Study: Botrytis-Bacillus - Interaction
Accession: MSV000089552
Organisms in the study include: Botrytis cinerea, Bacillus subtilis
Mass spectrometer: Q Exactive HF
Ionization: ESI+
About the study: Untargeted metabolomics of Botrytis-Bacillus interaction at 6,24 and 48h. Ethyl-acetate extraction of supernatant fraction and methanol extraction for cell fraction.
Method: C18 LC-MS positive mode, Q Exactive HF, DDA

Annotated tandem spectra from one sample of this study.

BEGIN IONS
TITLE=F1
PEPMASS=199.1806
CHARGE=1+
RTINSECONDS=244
55.0551 4 C4H7+
69.0704 2
72.0450 6 C3H6NO+
74.0970 100 C4H12N+
83.0860 5 C6H11+
100.0761 34 C5H10NO+ loss of C6H13N
125.0702 2
143.0856 3
199.1805 22 precursor
END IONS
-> C11H23N2O+; most likely C11H22N2O as [M+H]+. No structure assigned.
Possible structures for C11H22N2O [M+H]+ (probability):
- 3-cyclohexyl-1,1-diethylurea, CCN(CC)C(=O)NC1CCCCC1: 0.20
- not listed: 0.80

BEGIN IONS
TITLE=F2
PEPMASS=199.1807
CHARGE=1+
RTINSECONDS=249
55.0550 2
69.0704 3
72.0450 8 C3H6NO+
74.0970 100 C4H12N+
83.0861 7 C6H11+
100.0762 31 C5H10NO+ loss of C6H13N
194.9433 2
199.1805 23 precursor
END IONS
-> C11H23N2O+; most likely C11H22N2O as [M+H]+. No structure assigned.
Possible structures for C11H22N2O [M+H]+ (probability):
- 3-cyclohexyl-1,1-diethylurea, CCN(CC)C(=O)NC1CCCCC1: 0.20
- not listed: 0.80

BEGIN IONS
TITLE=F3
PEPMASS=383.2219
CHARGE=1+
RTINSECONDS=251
67.0549 76 C5H7+
79.0548 99 C6H7+
81.0704 92 C6H9+
91.0548 100 C7H7+
93.0703 85 C7H9+
95.0496 45 C6H7O+
95.0860 86 C7H11+
105.0703 95 C8H9+
107.0494 56 C7H7O+
117.0702 73 C9H9+
119.0860 52 C9H11+
129.0700 64 C10H9+
131.0856 91 C10H11+
133.0648 48 C9H9O+
143.0856 60 C11H11+
155.0858 51 C12H11+
169.1011 47 C13H13+
181.1009 51 C14H13+
END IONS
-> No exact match. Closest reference: Bufalin, CC12CCC(O)CC1CCC1C2CCC2(C)C(c3ccc(=O)oc3)CCC12O ([M+H]+ 387.2530), shifted by -4.0313 (-H4). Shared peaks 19, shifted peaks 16. Ion C24H31O4+, neutral C24H30O4. The link is tentative.

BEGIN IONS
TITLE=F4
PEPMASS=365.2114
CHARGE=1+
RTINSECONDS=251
67.0549 95 C5H7+
79.0549 77 C6H7+
81.0705 67 C6H9+
91.0547 100 C7H7+
93.0703 65 C7H9+
95.0496 50 C6H7O+
95.0860 95 C7H11+
105.0704 78 C8H9+
107.0497 43 C7H7O+
117.0701 58 C9H9+
129.0700 84 C10H9+
131.0858 69 C10H11+
143.0857 79 C11H11+
145.0647 42 C10H9O+
155.0857 73 C12H11+
169.1012 69 C13H13+
211.1479 51
365.2112 72 precursor
END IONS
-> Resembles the [M+H]+ spectrum of Drospirenone (CC12CCC(=O)C=C1C1CC1C1C2CCC2(C)C1C1CC1C21CCC(=O)O1, m/z 367.2268); the precursor differs by -H2. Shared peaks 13, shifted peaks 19. That gives C24H28O3 ([M+H]+). The formula is firmer than the structure.

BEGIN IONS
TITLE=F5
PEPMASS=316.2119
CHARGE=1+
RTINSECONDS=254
57.0706 10 C4H9+
67.0546 4
69.0704 3
71.0498 11 C4H7O+
74.0606 7 C3H8NO+
81.0705 5 C6H9+
95.0858 10 C7H11+
102.0551 8 C4H8NO2+
109.1012 5 C8H13+
120.0658 9 C4H10NO3+
127.1118 5 C8H15O+
156.0650 3
161.1324 7 C12H17+
169.1587 100 C11H21O+
179.1431 4 C12H19O+
197.1536 30 C12H21O2+
220.2638 8
298.2011 5 C16H28NO4+ loss of H2O
END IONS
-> The ion is C16H30NO5+.

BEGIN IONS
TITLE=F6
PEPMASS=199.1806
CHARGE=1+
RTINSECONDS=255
55.0548 3
72.0447 7 C3H6NO+
74.0970 100 C4H12N+
83.0861 10 C6H11+
99.8916 2
100.0761 34 C5H10NO+ loss of C6H13N
117.1020 4 C5H13N2O+ loss of C6H10
199.1805 28 precursor
END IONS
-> C11H23N2O+; most likely C11H22N2O as [M+H]+. No structure assigned.
Possible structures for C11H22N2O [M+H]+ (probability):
- 3-cyclohexyl-1,1-diethylurea, CCN(CC)C(=O)NC1CCCCC1: 0.20
- not listed: 0.80

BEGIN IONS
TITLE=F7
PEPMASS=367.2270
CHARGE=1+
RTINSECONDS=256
67.0549 71 C5H7+
74.0971 55
79.0548 67 C6H7+
81.0704 56 C6H9+
91.0547 80 C7H7+
93.0704 62 C7H9+
95.0859 49 C7H11+
105.0702 100 C8H9+
117.0700 45 C9H9+
129.0701 38 C10H9+
131.0857 84 C10H11+
133.0648 54 C9H9O+
143.0855 41 C11H11+
145.1010 48 C11H13+
169.1011 42 C13H13+
181.1012 35 C14H13+
349.2158 33 C24H29O2+ loss of H2O
367.2272 38 precursor
END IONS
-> The ion is C24H31O3+.

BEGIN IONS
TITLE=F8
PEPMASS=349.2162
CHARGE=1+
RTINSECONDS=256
67.0548 44 C5H7+
79.0547 44 C6H7+
81.0703 37 C6H9+
91.0546 40 C7H7+
93.0702 41 C7H9+
105.0705 42 C8H9+
117.0701 36 C9H9+
129.0700 52 C10H9+
141.0699 37 C11H9+
143.0855 42 C11H11+
155.0855 57 C12H11+
157.1012 39 C12H13+
167.0852 61 C13H11+
169.1014 51 C13H13+
181.1008 58 C14H13+
182.1181 41
209.1322 39 C16H17+
349.2165 100 precursor
END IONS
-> The ion is C24H29O2+. Co-elutes with F7, which gives this ion as a fragment: possibly formed in the source.

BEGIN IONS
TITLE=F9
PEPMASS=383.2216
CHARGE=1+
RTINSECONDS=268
67.0548 71 C5H7+
79.0548 86 C6H7+
81.0704 86 C6H9+
91.0548 93 C7H7+
93.0703 83 C7H9+
95.0860 76 C7H11+
105.0703 100 C8H9+
107.0495 55 C7H7O+
117.0702 71 C9H9+
119.0857 44 C9H11+
129.0700 71 C10H9+
131.0857 84 C10H11+
133.0649 48 C9H9O+
143.0856 67 C11H11+
155.0858 56 C12H11+
167.0858 51 C13H11+
181.1016 49 C14H13+
183.1168 43 C14H15+
END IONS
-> The ion is C24H31O4+.

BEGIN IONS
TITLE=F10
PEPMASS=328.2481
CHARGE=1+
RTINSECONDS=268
60.0451 51 C2H6NO+
67.0547 4 C5H7+
69.0704 9 C5H9+
74.0604 3
81.0705 4 C6H9+
83.0861 8 C6H11+
88.0398 13 C3H6NO2+
95.0855 3
100.9964 2
102.0554 4
106.0502 100 C3H8NO3+
109.1015 5 C8H13+
120.0657 6 C4H10NO3+
121.1017 3
135.1170 4
141.8890 2
177.2010 2
324.1648 3
END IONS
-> C18H34NO4+; most likely C18H33NO4 as [M+H]+. No structure assigned.

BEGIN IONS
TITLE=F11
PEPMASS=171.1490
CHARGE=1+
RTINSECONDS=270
55.0550 9 C4H7+
69.0705 4
72.0450 93 C3H6NO+ loss of C6H13N
83.0862 26 C6H11+ loss of C3H8N2O
89.0715 100 C3H9N2O+ loss of C6H10
100.1124 11 C6H14N+ loss of C3H5NO
128.0623 8
143.0856 9
153.0698 3
171.1494 88 precursor
END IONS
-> C9H19N2O+; most likely C9H18N2O as [M+H]+. No structure assigned.
Possible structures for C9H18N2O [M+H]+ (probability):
- 3-Cyclohexyl-1,1-dimethylurea, CN(C)C(=O)NC1CCCCC1: 0.49
- not listed: 0.51

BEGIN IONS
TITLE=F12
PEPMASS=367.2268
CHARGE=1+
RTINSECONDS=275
67.0548 99 C5H7+
79.0547 74 C6H7+
81.0704 68 C6H9+
91.0548 83 C7H7+
93.0704 63 C7H9+
95.0859 60 C7H11+
105.0702 100 C8H9+
117.0700 75 C9H9+
119.0859 40 C9H11+
129.0700 62 C10H9+
131.0857 91 C10H11+
133.0646 44 C9H9O+
133.1012 49 C10H13+
143.0855 47 C11H11+
155.0855 62 C12H11+
157.1013 43 C12H13+
169.1013 43 C13H13+
217.9592 54
END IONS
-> The ion is C24H31O3+.
